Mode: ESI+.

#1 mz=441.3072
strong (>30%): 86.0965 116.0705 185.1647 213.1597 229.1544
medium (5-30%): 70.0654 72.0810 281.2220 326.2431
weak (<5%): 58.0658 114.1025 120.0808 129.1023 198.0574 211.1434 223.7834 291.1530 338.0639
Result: Ion C22H41N4O5+, likely [M+H]+ of C22H40N4O5; structure open. (p = 0.99). RT = 3.2 min.
Peaks:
  58.0658 C3H8N+
  70.0654 C4H8N+
  72.0810 C4H10N+
  86.0965 C5H12N+
  114.1025 C5H12N3+
  116.0705 C5H10NO2+
  120.0808 C8H10N+
  129.1023 C6H13N2O+
  185.1647 C10H21N2O+
  211.1434 C11H19N2O2+
  213.1597 C11H21N2O2+
  229.1544 C11H21N2O3+
  281.2220 C16H29N2O2+ (C6H12N2O3 lost)
  326.2431 C17H32N3O3+ (C5H9NO2 lost)

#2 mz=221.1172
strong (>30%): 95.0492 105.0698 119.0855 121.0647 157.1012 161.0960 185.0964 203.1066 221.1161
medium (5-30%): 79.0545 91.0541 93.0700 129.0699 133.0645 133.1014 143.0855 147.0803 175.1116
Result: Composition C13H17O3+; not identified further. (p = 1.00). RT = 3.4 min.
Peaks:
  79.0545 C6H7+ (C7H10O3 lost)
  91.0541 C7H7+ (C6H10O3 lost)
  93.0700 C7H9+ (C6H8O3 lost)
  95.0492 C6H7O+ (C7H10O2 lost)
  105.0698 C8H9+ (C5H8O3 lost)
  119.0855 C9H11+ (C4H6O3 lost)
  121.0647 C8H9O+ (C5H8O2 lost)
  129.0699 C10H9+ (C3H8O3 lost)
  133.0645 C9H9O+ (C4H8O2 lost)
  133.1014 C10H13+ (C3H4O3 lost)
  143.0855 C11H11+ (C2H6O3 lost)
  147.0803 C10H11O+ (C3H6O2 lost)
  157.1012 C12H13+ (CH2O2 + H2O lost)
  161.0960 C11H13O+ (C2H4O2 lost)
  175.1116 C12H15O+ (CH2O2 lost)
  185.0964 C13H13O+ (2 H2O lost)
  203.1066 C13H15O2+ (H2O lost)
  221.1161 C13H17O3+ (precursor)

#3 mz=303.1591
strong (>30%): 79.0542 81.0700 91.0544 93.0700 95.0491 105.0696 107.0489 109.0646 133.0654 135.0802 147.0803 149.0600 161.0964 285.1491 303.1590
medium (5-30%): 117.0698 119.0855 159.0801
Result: Composition C18H23O4+; not identified further. (p = 1.00). RT = 3.4 min.
Peaks:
  79.0542 C6H7+
  81.0700 C6H9+
  91.0544 C7H7+
  93.0700 C7H9+
  95.0491 C6H7O+
  105.0696 C8H9+ (C10H14O4 lost)
  107.0489 C7H7O+ (C11H16O3 lost)
  109.0646 C7H9O+ (C11H14O3 lost)
  117.0698 C9H9+ (C9H14O4 lost)
  119.0855 C9H11+ (C9H12O4 lost)
  133.0654 C9H9O+ (C9H14O3 lost)
  135.0802 C9H11O+ (C9H12O3 lost)
  147.0803 C10H11O+ (C8H12O3 lost)
  149.0600 C9H9O2+ (C9H14O2 lost)
  159.0801 C11H11O+ (C7H12O3 lost)
  161.0964 C11H13O+ (C7H10O3 lost)
  285.1491 C18H21O3+ (H2O lost)
  303.1590 C18H23O4+ (precursor)

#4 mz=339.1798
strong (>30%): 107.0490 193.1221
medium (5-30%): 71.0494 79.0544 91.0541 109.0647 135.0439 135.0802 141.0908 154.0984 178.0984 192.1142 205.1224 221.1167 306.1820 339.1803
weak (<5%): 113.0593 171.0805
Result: Composition C18H27O6+; not identified further. (p = 0.95). RT = 3.5 min.
Peaks:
  71.0494 C4H7O+
  79.0544 C6H7+
  91.0541 C7H7+
  107.0490 C7H7O+
  109.0647 C7H9O+
  113.0593 C6H9O2+
  135.0439 C8H7O2+
  135.0802 C9H11O+
  141.0908 C8H13O2+ (C10H14O4 lost)
  171.0805 C12H11O+ (C6H16O5 lost)
  178.0984 C11H14O2+•
  193.1221 C12H17O2+ (C6H10O4 lost)
  205.1224 C13H17O2+ (C5H10O4 lost)
  221.1167 C13H17O3+ (C5H10O3 lost)
  339.1803 C18H27O6+ (precursor)

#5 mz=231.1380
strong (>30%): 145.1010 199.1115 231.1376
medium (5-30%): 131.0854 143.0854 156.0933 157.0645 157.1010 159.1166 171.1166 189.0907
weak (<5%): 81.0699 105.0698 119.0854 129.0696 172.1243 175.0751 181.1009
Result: Composition C15H19O2+; not identified further. (p = 1.00). RT = 3.5 min.
Peaks:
  81.0699 C6H9+ (C9H10O2 lost)
  119.0854 C9H11+ (C6H8O2 lost)
  131.0854 C10H11+ (C5H8O2 lost)
  143.0854 C11H11+ (C4H8O2 lost)
  145.1010 C11H13+ (C4H6O2 lost)
  157.0645 C11H9O+ (C4H10O lost)
  157.1010 C12H13+ (C3H6O2 lost)
  159.1166 C12H15+ (C3H4O2 lost)
  171.1166 C13H15+ (C2H4O2 lost)
  175.0751 C11H11O2+ (C4H8 lost)
  181.1009 C14H13+ (CH6O2 lost)
  189.0907 C12H13O2+ (C3H6 lost)
  199.1115 C14H15O+ (CH4O lost)
  231.1376 C15H19O2+ (precursor)

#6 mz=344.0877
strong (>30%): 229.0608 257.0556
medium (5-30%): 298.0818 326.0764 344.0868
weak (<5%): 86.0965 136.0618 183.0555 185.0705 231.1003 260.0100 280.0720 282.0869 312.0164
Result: Best ion formula, uncertain: C16H14N3O6+. (p = 0.88). RT = 3.5 min.
Peaks:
  229.0608 C12H9N2O3+ (C4H5NO3 lost)
  257.0556 C13H9N2O4+ (C3H5NO2 lost)
  282.0869 C15H12N3O3+ (CH2O3 lost)
  298.0818 C15H12N3O4+ (CH2O2 lost)
  326.0764 C16H12N3O5+ (H2O lost)
  344.0868 C16H14N3O6+ (precursor)

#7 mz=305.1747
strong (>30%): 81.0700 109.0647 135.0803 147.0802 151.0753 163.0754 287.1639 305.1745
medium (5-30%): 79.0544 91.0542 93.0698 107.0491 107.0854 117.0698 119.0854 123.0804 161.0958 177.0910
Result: Composition C18H25O4+; not identified further. (p = 1.00). RT = 3.5 min.
Peaks:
  79.0544 C6H7+
  81.0700 C6H9+
  91.0542 C7H7+
  93.0698 C7H9+
  107.0491 C7H7O+ (C11H18O3 lost)
  107.0854 C8H11+ (C10H14O4 lost)
  109.0647 C7H9O+ (C11H16O3 lost)
  117.0698 C9H9+ (C9H16O4 lost)
  119.0854 C9H11+ (C9H14O4 lost)
  123.0804 C8H11O+ (C10H14O3 lost)
  135.0803 C9H11O+ (C9H14O3 lost)
  147.0802 C10H11O+ (C8H14O3 lost)
  151.0753 C9H11O2+ (C9H14O2 lost)
  161.0958 C11H13O+ (C7H12O3 lost)
  163.0754 C10H11O2+ (C8H14O2 lost)
  177.0910 C11H13O2+ (C7H12O2 lost)
  287.1639 C18H23O3+ (H2O lost)
  305.1745 C18H25O4+ (precursor)

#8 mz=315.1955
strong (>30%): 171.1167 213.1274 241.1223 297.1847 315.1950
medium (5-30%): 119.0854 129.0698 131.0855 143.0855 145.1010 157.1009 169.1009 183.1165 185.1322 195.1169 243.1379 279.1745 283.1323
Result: Composition C20H27O3+; not identified further. (p = 1.00). RT = 3.6 min.
Peaks:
  119.0854 C9H11+ (C11H16O3 lost)
  129.0698 C10H9+ (C10H18O3 lost)
  131.0855 C10H11+ (C10H16O3 lost)
  143.0855 C11H11+ (C9H16O3 lost)
  145.1010 C11H13+ (C9H14O3 lost)
  157.1009 C12H13+ (C8H14O3 lost)
  169.1009 C13H13+ (C7H14O3 lost)
  171.1167 C13H15+ (C7H12O3 lost)
  183.1165 C14H15+ (C6H12O3 lost)
  185.1322 C14H17+ (C6H10O3 lost)
  195.1169 C15H15+ (C5H12O3 lost)
  213.1274 C15H17O+ (C5H10O2 lost)
  241.1223 C16H17O2+ (C4H10O lost)
  243.1379 C16H19O2+ (C4H8O lost)
  279.1745 C20H23O+ (2 H2O lost)
  297.1847 C20H25O2+ (H2O lost)
  315.1950 C20H27O3+ (precursor)

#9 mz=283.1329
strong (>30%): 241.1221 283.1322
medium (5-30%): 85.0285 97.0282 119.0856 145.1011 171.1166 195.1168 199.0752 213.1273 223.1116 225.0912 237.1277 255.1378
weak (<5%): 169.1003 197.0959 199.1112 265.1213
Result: Composition C18H19O3+; not identified further. (p = 0.99). RT = 3.6 min.
Peaks:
  85.0285 C4H5O2+ (C14H14O lost)
  97.0282 C5H5O2+ (C13H14O lost)
  119.0856 C9H11+ (C9H8O3 lost)
  145.1011 C11H13+ (C7H6O3 lost)
  171.1166 C13H15+ (C5H4O3 lost)
  195.1168 C15H15+ (C3H4O3 lost)
  197.0959 C14H13O+ (C4H6O2 lost)
  199.0752 C13H11O2+ (C5H8O lost)
  213.1273 C15H17O+ (C3H2O2 lost)
  223.1116 C16H15O+ (C2H4O2 lost)
  225.0912 C15H13O2+ (C3H6O lost)
  237.1277 C17H17O+ (CH2O2 lost)
  241.1221 C16H17O2+ (C2H2O lost)
  255.1378 C17H19O2+ (CO lost)
  265.1213 C18H17O2+ (H2O lost)
  283.1322 C18H19O3+ (precursor)

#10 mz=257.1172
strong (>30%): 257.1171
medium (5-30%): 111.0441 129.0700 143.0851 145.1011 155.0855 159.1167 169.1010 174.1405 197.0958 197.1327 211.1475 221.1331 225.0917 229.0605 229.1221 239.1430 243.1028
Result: Composition C16H17O3+; not identified further. (p = 1.00). RT = 3.6 min.
Peaks:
  111.0441 C6H7O2+ (C10H10O lost)
  129.0700 C10H9+ (C6H8O3 lost)
  143.0851 C11H11+ (C5H6O3 lost)
  145.1011 C11H13+ (C5H4O3 lost)
  155.0855 C12H11+ (C4H6O3 lost)
  159.1167 C12H15+ (C4H2O3 lost)
  169.1010 C13H13+ (C3H4O3 lost)
  197.0958 C14H13O+ (C2H4O2 lost)
  225.0917 C15H13O2+ (CH4O lost)
  229.1221 C15H17O2+ (CO lost)
  257.1171 C16H17O3+ (precursor)

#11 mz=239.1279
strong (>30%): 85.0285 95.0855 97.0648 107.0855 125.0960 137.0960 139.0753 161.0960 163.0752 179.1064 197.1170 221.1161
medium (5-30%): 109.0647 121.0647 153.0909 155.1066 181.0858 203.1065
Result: Ion C13H19O4+, likely [M+H]+ of C13H18O4; structure open. (p = 0.96). RT = 3.6 min.
Peaks:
  85.0285 C4H5O2+ (C9H14O2 lost)
  95.0855 C7H11+ (C6H8O4 lost)
  97.0648 C6H9O+ (C7H10O3 lost)
  107.0855 C8H11+ (C5H8O4 lost)
  109.0647 C7H9O+ (C6H10O3 lost)
  121.0647 C8H9O+ (C5H10O3 lost)
  125.0960 C8H13O+ (C5H6O3 lost)
  137.0960 C9H13O+ (C4H6O3 lost)
  139.0753 C8H11O2+ (C5H8O2 lost)
  153.0909 C9H13O2+ (C4H6O2 lost)
  155.1066 C9H15O2+ (C4H4O2 lost)
  161.0960 C11H13O+ (C2H6O3 lost)
  163.0752 C10H11O2+ (C3H8O2 lost)
  179.1064 C11H15O2+ (C2H4O2 lost)
  181.0858 C10H13O3+ (C3H6O lost)
  197.1170 C11H17O3+ (C2H2O lost)
  203.1065 C13H15O2+ (2 H2O lost)

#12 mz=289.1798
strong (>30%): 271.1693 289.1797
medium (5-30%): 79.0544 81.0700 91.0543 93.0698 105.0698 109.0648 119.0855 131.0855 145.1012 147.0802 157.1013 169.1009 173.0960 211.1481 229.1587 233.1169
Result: Composition C18H25O3+; not identified further. (p = 1.00). RT = 3.7 min.
Ranked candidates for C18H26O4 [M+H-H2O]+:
  CCC(O)C=CC1C(=O)C=CC1CC=CCCCCC(=O)O, p=0.18
  CCC=CCC1=C(C=CC(O)CCCCC(=O)O)CCC1=O, p=0.13
  CCC(O)C=CC1C=CC(=O)C1CC=CCCCCC(=O)O, p=0.07
  CCC1C(=O)C=CC1C=CC(O)CC=CCCCCC(=O)O, p=0.04
  CCC=CCC1=C(C=CC(O)CCCCC(=O)O)C(=O)CC1, p=0.04
  none of these, p=0.54
Peaks:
  79.0544 C6H7+
  81.0700 C6H9+
  91.0543 C7H7+ (C11H18O3 lost)
  93.0698 C7H9+ (C11H16O3 lost)
  105.0698 C8H9+ (C10H16O3 lost)
  109.0648 C7H9O+ (C11H16O2 lost)
  119.0855 C9H11+ (C9H14O3 lost)
  131.0855 C10H11+ (C8H14O3 lost)
  145.1012 C11H13+ (C7H12O3 lost)
  147.0802 C10H11O+ (C8H14O2 lost)
  157.1013 C12H13+ (C6H12O3 lost)
  169.1009 C13H13+ (C5H12O3 lost)
  173.0960 C12H13O+ (C6H12O2 lost)
  211.1481 C16H19+ (C2H6O3 lost)
  229.1587 C16H21O+ (C2H4O2 lost)
  233.1169 C14H17O3+ (C4H8 lost)
  271.1693 C18H23O2+ (H2O lost)
  289.1797 C18H25O3+ (precursor)

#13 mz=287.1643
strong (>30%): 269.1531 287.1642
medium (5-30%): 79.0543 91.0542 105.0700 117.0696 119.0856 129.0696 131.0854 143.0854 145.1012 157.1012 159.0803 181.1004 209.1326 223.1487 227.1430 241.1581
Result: Composition C18H23O3+; not identified further. (p = 1.00). RT = 3.7 min.
Peaks:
  79.0543 C6H7+
  91.0542 C7H7+ (C11H16O3 lost)
  105.0700 C8H9+ (C10H14O3 lost)
  117.0696 C9H9+ (C9H14O3 lost)
  119.0856 C9H11+ (C9H12O3 lost)
  129.0696 C10H9+ (C8H14O3 lost)
  131.0854 C10H11+ (C8H12O3 lost)
  143.0854 C11H11+ (C7H12O3 lost)
  145.1012 C11H13+ (C7H10O3 lost)
  157.1012 C12H13+ (C6H10O3 lost)
  159.0803 C11H11O+ (C7H12O2 lost)
  181.1004 C14H13+ (C4H10O3 lost)
  209.1326 C16H17+ (C2H6O3 lost)
  223.1487 C17H19+ (CH2O2 + H2O lost)
  227.1430 C16H19O+ (C2H4O2 lost)
  241.1581 C17H21O+ (CH2O2 lost)
  269.1531 C18H21O2+ (H2O lost)
  287.1642 C18H23O3+ (precursor)

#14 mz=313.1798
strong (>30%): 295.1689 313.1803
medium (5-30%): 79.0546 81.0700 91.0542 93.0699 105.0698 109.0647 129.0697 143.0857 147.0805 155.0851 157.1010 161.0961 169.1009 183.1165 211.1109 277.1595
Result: Composition C20H25O3+; not identified further. (p = 1.00). RT = 3.7 min.
Peaks:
  79.0546 C6H7+
  81.0700 C6H9+
  91.0542 C7H7+
  93.0699 C7H9+
  105.0698 C8H9+
  109.0647 C7H9O+
  129.0697 C10H9+ (C10H16O3 lost)
  143.0857 C11H11+ (C9H14O3 lost)
  147.0805 C10H11O+ (C10H14O2 lost)
  155.0851 C12H11+ (C8H14O3 lost)
  157.1010 C12H13+ (C8H12O3 lost)
  161.0961 C11H13O+ (C9H12O2 lost)
  169.1009 C13H13+ (C7H12O3 lost)
  183.1165 C14H15+ (C6H10O3 lost)
  211.1109 C15H15O+ (C5H10O2 lost)
  277.1595 C20H21O+ (2 H2O lost)
  295.1689 C20H23O2+ (H2O lost)
  313.1803 C20H25O3+ (precursor)

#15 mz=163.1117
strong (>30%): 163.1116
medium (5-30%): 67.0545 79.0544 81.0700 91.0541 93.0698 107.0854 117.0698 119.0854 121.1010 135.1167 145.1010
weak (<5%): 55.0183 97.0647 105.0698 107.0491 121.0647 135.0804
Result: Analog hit: 3-(2-methylpropyl)-3a,4,5,6-tetrahydro-2-benzofuran-1(3h)-one | CC(C)CC1OC(=O)C2=CCCCC21 | [M+H-H2O]+ | delta -14.0157 | -CH2. That gives C11H15O+. The link is tentative. RT = 3.7 min.
Peaks:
  55.0183 C3H3O+ (C8H12 lost)
  67.0545 C5H7+ (C6H8O lost)
  79.0544 C6H7+ (C5H8O lost)
  81.0700 C6H9+ (C5H6O lost)
  91.0541 C7H7+ (C4H8O lost)
  93.0698 C7H9+ (C4H6O lost)
  97.0647 C6H9O+ (C5H6 lost)
  105.0698 C8H9+ (C3H6O lost)
  107.0491 C7H7O+ (C4H8 lost)
  107.0854 C8H11+ (C3H4O lost)
  117.0698 C9H9+ (C2H6O lost)
  119.0854 C9H11+ (C2H4O lost)
  121.0647 C8H9O+ (C3H6 lost)
  121.1010 C9H13+ (C2H2O lost)
  135.0804 C9H11O+ (C2H4 lost)
  135.1167 C10H15+ (CO lost)
  145.1010 C11H13+ (H2O lost)
  163.1116 C11H15O+ (precursor)

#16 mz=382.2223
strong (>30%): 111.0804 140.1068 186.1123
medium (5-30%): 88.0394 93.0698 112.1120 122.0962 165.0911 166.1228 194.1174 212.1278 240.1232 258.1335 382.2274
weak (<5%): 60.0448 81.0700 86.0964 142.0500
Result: Composition C20H32NO6+; not identified further. (p = 0.95). RT = 3.8 min.
Peaks:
  60.0448 C2H6NO+
  86.0964 C5H12N+
  88.0394 C3H6NO2+
  93.0698 C7H9+
  111.0804 C7H11O+
  112.1120 C7H14N+
  122.0962 C8H12N+
  140.1068 C8H14NO+
  165.0911 C10H13O2+
  166.1228 C10H16NO+
  186.1123 C9H16NO3+ (C11H16O3 lost)
  194.1174 C11H16NO2+ (C9H16O4 lost)
  212.1278 C11H18NO3+ (C9H14O3 lost)
  240.1232 C12H18NO4+ (C8H14O2 lost)
  258.1335 C12H20NO5+ (C8H12O lost)

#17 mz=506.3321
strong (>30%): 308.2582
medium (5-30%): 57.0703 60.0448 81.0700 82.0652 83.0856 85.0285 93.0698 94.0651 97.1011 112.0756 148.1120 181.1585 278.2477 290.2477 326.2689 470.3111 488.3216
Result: Ion C25H48NO9+, likely [M+H]+ of C25H47NO9; structure open. (p = 0.90). RT = 3.8 min.
Peaks:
  57.0703 C4H9+
  60.0448 C2H6NO+
  81.0700 C6H9+
  82.0652 C5H8N+
  83.0856 C6H11+
  85.0285 C4H5O2+
  93.0698 C7H9+
  94.0651 C6H8N+
  97.1011 C7H13+
  112.0756 C6H10NO+
  148.1120 C10H14N+
  181.1585 C12H21O+
  278.2477 C18H32NO+
  308.2582 C19H34NO2+ (C6H14O7 lost)
  326.2689 C19H36NO3+ (C6H12O6 lost)
  470.3111 C25H44NO7+ (2 H2O lost)
  488.3216 C25H46NO8+ (H2O lost)

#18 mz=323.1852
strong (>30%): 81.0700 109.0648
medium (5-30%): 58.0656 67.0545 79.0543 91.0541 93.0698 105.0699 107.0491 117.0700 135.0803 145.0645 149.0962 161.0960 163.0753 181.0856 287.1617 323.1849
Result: Composition C18H27O5+; not identified further. (p = 1.00). RT = 3.8 min.
Peaks:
  67.0545 C5H7+
  79.0543 C6H7+
  81.0700 C6H9+
  91.0541 C7H7+
  93.0698 C7H9+
  105.0699 C8H9+
  107.0491 C7H7O+
  109.0648 C7H9O+
  117.0700 C9H9+
  135.0803 C9H11O+ (C9H16O4 lost)
  145.0645 C10H9O+ (C8H18O4 lost)
  149.0962 C10H13O+ (C8H14O4 lost)
  161.0960 C11H13O+ (C7H14O4 lost)
  163.0753 C10H11O2+ (C8H16O3 lost)
  181.0856 C10H13O3+ (C8H14O2 lost)
  323.1849 C18H27O5+ (precursor)

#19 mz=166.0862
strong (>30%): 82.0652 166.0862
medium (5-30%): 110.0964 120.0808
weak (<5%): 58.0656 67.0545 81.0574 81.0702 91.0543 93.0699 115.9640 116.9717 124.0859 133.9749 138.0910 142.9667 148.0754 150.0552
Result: Composition C9H12NO2+; not identified further. (p = 1.00). RT = 3.8 min.
Peaks:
  82.0652 C5H8N+ (C4H4O2 lost)
  91.0543 C7H7+ (C2H5NO2 lost)
  93.0699 C7H9+ (C2H3NO2 lost)
  110.0964 C7H12N+ (C2O2 lost)
  120.0808 C8H10N+ (CH2O2 lost)
  138.0910 C8H12NO+ (CO lost)
  148.0754 C9H10NO+ (H2O lost)
  150.0552 C8H8NO2+ (CH4 lost)
  166.0862 C9H12NO2+ (precursor)

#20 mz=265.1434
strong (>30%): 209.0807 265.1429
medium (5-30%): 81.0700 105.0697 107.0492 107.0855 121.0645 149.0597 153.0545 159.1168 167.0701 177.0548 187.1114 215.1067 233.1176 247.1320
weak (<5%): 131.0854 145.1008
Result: Composition C15H21O4+; not identified further. (p = 1.00). RT = 3.9 min.
Peaks:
  81.0700 C6H9+ (C9H12O4 lost)
  105.0697 C8H9+ (C7H12O4 lost)
  107.0492 C7H7O+ (C8H14O3 lost)
  107.0855 C8H11+ (C7H10O4 lost)
  121.0645 C8H9O+ (C7H12O3 lost)
  131.0854 C10H11+ (C5H10O4 lost)
  145.1008 C11H13+ (C4H8O4 lost)
  149.0597 C9H9O2+ (C6H12O2 lost)
  153.0545 C8H9O3+ (C7H12O lost)
  159.1168 C12H15+ (C3H6O4 lost)
  167.0701 C9H11O3+ (C6H10O lost)
  177.0548 C10H9O3+ (C5H12O lost)
  187.1114 C13H15O+ (C2H6O3 lost)
  209.0807 C11H13O4+ (C4H8 lost)
  215.1067 C14H15O2+ (CH6O2 lost)
  233.1176 C14H17O3+ (CH4O lost)
  247.1320 C15H19O3+ (H2O lost)
  265.1429 C15H21O4+ (precursor)

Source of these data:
Source given for the study: environmental samples
Mass spectrometer: Q Exactive
Preparation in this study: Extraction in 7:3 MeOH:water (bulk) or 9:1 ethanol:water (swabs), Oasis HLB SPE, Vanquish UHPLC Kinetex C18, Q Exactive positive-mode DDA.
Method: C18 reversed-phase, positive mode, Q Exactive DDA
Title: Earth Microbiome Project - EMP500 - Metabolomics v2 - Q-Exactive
